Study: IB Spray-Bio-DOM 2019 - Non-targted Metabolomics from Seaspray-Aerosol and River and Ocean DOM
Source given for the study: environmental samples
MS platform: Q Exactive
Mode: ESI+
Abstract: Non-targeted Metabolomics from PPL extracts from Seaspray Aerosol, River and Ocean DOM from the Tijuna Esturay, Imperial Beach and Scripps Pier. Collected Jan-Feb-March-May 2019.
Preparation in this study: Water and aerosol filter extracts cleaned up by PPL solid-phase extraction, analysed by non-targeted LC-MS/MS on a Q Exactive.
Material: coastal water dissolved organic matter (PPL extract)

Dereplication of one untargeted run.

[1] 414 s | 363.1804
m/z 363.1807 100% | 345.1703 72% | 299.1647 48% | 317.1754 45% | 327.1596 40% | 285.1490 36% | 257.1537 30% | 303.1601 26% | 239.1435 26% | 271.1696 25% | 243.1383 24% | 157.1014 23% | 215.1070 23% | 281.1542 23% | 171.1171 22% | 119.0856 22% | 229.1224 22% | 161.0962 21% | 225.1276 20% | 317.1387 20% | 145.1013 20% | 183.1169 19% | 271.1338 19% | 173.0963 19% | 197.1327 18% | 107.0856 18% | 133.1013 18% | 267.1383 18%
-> Ion C20H27O6+, likely [M+H]+ of C20H26O6; structure open. Estimated probability 0.93.
Peak formulas, by exact mass: 107.0856 C8H11+; 119.0856 C9H11+; 133.1013 C10H13+; 145.1013 C11H13+; 157.1014 C12H13+; 161.0962 C11H13O+; 171.1171 C13H15+; 173.0963 C12H13O+; 183.1169 C14H15+; 197.1327 C15H17+; 215.1070 C14H15O2+; 225.1276 C16H17O+; 229.1224 C15H17O2+; 239.1435 C17H19O+; 243.1383 C16H19O2+; 257.1537 C17H21O2+; 267.1383 C18H19O2+ (C2H8O4 lost); 271.1338 C17H19O3+ (C3H8O3 lost); 271.1696 C18H23O2+ (C2H4O4 lost); 281.1542 C19H21O2+ (CH6O4 lost); 285.1490 C18H21O3+ (C2H6O3 lost); 299.1647 C19H23O3+ (CH2O2 + H2O lost); 303.1601 C18H23O4+ (C2H4O2 lost); 317.1387 C18H21O5+ (C2H6O lost); 317.1754 C19H25O4+ (CH2O2 lost); 327.1596 C20H23O4+ (2 H2O lost); 345.1703 C20H25O5+ (H2O lost); 363.1807 C20H27O6+ precursor

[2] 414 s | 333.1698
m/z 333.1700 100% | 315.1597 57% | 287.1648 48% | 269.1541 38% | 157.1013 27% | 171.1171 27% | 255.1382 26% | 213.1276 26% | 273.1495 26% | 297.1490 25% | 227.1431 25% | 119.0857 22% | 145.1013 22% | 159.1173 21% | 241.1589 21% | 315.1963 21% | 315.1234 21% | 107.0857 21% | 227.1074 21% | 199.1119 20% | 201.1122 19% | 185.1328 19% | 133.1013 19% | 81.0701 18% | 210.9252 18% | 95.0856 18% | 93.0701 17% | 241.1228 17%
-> Composition C19H25O5+; not identified further. Estimated probability 1.00.
Peak formulas, by exact mass: 81.0701 C6H9+; 93.0701 C7H9+; 95.0856 C7H11+; 107.0857 C8H11+; 119.0857 C9H11+; 133.1013 C10H13+; 145.1013 C11H13+; 157.1013 C12H13+; 159.1173 C12H15+; 171.1171 C13H15+; 185.1328 C14H17+; 199.1119 C14H15O+; 201.1122 C10H17O4+; 213.1276 C15H17O+; 227.1074 C15H15O2+; 227.1431 C16H19O+; 241.1228 C16H17O2+ (C3H8O3 lost); 241.1589 C17H21O+ (C2H4O4 lost); 255.1382 C17H19O2+ (C2H6O3 lost); 269.1541 C18H21O2+ (CH2O2 + H2O lost); 273.1495 C17H21O3+ (C2H4O2 lost); 287.1648 C18H23O3+ (CH2O2 lost); 297.1490 C19H21O3+ (2 H2O lost); 315.1597 C19H23O4+ (H2O lost); 333.1700 C19H25O5+ precursor

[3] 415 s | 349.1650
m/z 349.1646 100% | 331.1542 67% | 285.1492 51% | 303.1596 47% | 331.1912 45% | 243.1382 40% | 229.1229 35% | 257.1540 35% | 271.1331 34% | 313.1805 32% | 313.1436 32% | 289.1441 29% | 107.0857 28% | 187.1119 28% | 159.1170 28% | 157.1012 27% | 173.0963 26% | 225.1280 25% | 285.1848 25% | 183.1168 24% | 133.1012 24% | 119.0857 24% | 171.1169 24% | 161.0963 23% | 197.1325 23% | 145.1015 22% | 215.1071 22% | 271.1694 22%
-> Composition C19H25O6+; not identified further. Estimated probability 1.00.
Peak formulas, by exact mass: 107.0857 C8H11+; 119.0857 C9H11+; 133.1012 C10H13+; 145.1015 C11H13+; 157.1012 C12H13+; 159.1170 C12H15+; 161.0963 C11H13O+; 171.1169 C13H15+; 173.0963 C12H13O+; 183.1168 C14H15+; 187.1119 C13H15O+; 197.1325 C15H17+; 215.1071 C14H15O2+; 225.1280 C16H17O+; 229.1229 C15H17O2+; 243.1382 C16H19O2+; 257.1540 C17H21O2+ (C2H4O4 lost); 271.1331 C17H19O3+ (C2H6O3 lost); 271.1694 C18H23O2+ (CH2O4 lost); 285.1492 C18H21O3+ (CH2O2 + H2O lost); 289.1441 C17H21O4+ (C2H4O2 lost); 303.1596 C18H23O4+ (CH2O2 lost); 313.1436 C19H21O4+ (2 H2O lost); 331.1542 C19H23O5+ (H2O lost); 349.1646 C19H25O6+ precursor

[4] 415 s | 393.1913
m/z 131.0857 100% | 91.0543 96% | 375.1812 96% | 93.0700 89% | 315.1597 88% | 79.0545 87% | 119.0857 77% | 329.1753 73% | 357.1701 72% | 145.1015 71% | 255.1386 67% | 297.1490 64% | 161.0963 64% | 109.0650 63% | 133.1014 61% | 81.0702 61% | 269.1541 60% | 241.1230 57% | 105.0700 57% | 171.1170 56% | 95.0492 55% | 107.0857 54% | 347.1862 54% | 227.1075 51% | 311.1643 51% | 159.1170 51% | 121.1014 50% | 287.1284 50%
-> Ion C21H29O7+, likely [M+H]+ of C21H28O7; structure open. Estimated probability 0.86.
Peak formulas, by exact mass: 79.0545 C6H7+; 81.0702 C6H9+; 91.0543 C7H7+; 93.0700 C7H9+; 95.0492 C6H7O+; 105.0700 C8H9+; 107.0857 C8H11+; 109.0650 C7H9O+; 119.0857 C9H11+; 121.1014 C9H13+; 131.0857 C10H11+; 133.1014 C10H13+; 145.1015 C11H13+; 159.1170 C12H15+; 161.0963 C11H13O+; 171.1170 C13H15+; 227.1075 C15H15O2+; 241.1230 C16H17O2+; 255.1386 C17H19O2+; 269.1541 C18H21O2+; 287.1284 C17H19O4+; 297.1490 C19H21O3+ (C2H8O4 lost); 311.1643 C20H23O3+ (CH6O4 lost); 315.1597 C19H23O4+ (C2H6O3 lost); 329.1753 C20H25O4+ (CH2O2 + H2O lost); 347.1862 C20H27O5+ (CH2O2 lost); 357.1701 C21H25O5+ (2 H2O lost); 375.1812 C21H27O6+ (H2O lost)

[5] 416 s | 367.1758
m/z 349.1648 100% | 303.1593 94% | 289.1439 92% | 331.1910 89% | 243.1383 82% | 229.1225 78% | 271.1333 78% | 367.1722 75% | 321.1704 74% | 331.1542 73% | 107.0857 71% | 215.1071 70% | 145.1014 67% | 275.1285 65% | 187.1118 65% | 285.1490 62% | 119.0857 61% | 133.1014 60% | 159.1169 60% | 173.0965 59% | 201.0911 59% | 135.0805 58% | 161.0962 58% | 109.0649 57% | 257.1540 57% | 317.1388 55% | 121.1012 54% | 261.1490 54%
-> No confident match or formula.

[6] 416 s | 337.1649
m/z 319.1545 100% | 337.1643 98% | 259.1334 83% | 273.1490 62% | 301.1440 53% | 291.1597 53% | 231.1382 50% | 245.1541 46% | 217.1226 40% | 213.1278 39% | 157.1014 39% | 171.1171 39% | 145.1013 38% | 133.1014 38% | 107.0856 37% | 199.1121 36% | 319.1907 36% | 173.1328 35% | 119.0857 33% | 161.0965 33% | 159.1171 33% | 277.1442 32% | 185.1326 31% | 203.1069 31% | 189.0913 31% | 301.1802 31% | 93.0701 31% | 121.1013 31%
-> Ion C18H25O6+, likely [M+H]+ of C18H24O6; structure open. Estimated probability 0.93.
Peak formulas, by exact mass: 93.0701 C7H9+; 107.0856 C8H11+; 119.0857 C9H11+; 121.1013 C9H13+; 133.1014 C10H13+; 145.1013 C11H13+; 157.1014 C12H13+; 159.1171 C12H15+; 161.0965 C11H13O+; 171.1171 C13H15+; 173.1328 C13H17+; 185.1326 C14H17+; 189.0913 C12H13O2+; 199.1121 C14H15O+; 203.1069 C13H15O2+; 213.1278 C15H17O+; 217.1226 C14H17O2+; 231.1382 C15H19O2+; 245.1541 C16H21O2+ (C2H4O4 lost); 259.1334 C16H19O3+ (C2H6O3 lost); 273.1490 C17H21O3+ (CH2O2 + H2O lost); 277.1442 C16H21O4+ (C2H4O2 lost); 291.1597 C17H23O4+ (CH2O2 lost); 301.1440 C18H21O4+ (2 H2O lost); 319.1545 C18H23O5+ (H2O lost); 337.1643 C18H25O6+ precursor

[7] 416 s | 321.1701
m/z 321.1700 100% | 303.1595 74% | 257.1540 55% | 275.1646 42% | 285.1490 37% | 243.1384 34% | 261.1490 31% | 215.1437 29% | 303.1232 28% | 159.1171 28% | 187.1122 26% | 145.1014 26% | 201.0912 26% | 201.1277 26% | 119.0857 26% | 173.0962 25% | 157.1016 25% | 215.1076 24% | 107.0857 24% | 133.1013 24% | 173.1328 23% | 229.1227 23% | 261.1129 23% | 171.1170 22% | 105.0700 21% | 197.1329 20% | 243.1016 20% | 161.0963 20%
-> Composition C18H25O5+; not identified further. Estimated probability 1.00.
Peak formulas, by exact mass: 105.0700 C8H9+; 107.0857 C8H11+; 119.0857 C9H11+; 133.1013 C10H13+; 145.1014 C11H13+; 157.1016 C12H13+; 159.1171 C12H15+; 161.0963 C11H13O+; 171.1170 C13H15+; 173.0962 C12H13O+; 173.1328 C13H17+; 187.1122 C13H15O+; 197.1329 C15H17+; 201.0912 C13H13O2+; 201.1277 C14H17O+; 215.1076 C14H15O2+; 215.1437 C15H19O+; 229.1227 C15H17O2+ (C3H8O3 lost); 243.1016 C15H15O3+ (C3H10O2 lost); 243.1384 C16H19O2+ (C2H6O3 lost); 257.1540 C17H21O2+ (CH2O2 + H2O lost); 261.1129 C15H17O4+ (C3H8O lost); 261.1490 C16H21O3+ (C2H4O2 lost); 275.1646 C17H23O3+ (CH2O2 lost); 285.1490 C18H21O3+ (2 H2O lost); 303.1595 C18H23O4+ (H2O lost); 321.1700 C18H25O5+ precursor

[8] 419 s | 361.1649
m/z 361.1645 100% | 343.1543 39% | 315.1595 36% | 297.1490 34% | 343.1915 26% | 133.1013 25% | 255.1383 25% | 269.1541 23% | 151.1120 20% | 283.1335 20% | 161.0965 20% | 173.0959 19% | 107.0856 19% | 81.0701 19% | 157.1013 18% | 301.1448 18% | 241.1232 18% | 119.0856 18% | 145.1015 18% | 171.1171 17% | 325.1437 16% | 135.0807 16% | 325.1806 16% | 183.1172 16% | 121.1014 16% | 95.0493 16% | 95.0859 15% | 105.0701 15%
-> Composition C20H25O6+; not identified further. Estimated probability 1.00.
Peak formulas, by exact mass: 81.0701 C6H9+; 95.0493 C6H7O+; 95.0859 C7H11+; 105.0701 C8H9+; 107.0856 C8H11+; 119.0856 C9H11+; 121.1014 C9H13+; 133.1013 C10H13+; 135.0807 C9H11O+; 145.1015 C11H13+; 151.1120 C10H15O+; 157.1013 C12H13+; 161.0965 C11H13O+; 171.1171 C13H15+; 173.0959 C12H13O+; 183.1172 C14H15+; 241.1232 C16H17O2+; 255.1383 C17H19O2+; 269.1541 C18H21O2+ (C2H4O4 lost); 283.1335 C18H19O3+ (C2H6O3 lost); 297.1490 C19H21O3+ (CH2O2 + H2O lost); 315.1595 C19H23O4+ (CH2O2 lost); 325.1437 C20H21O4+ (2 H2O lost); 343.1543 C20H23O5+ (H2O lost); 361.1645 C20H25O6+ precursor
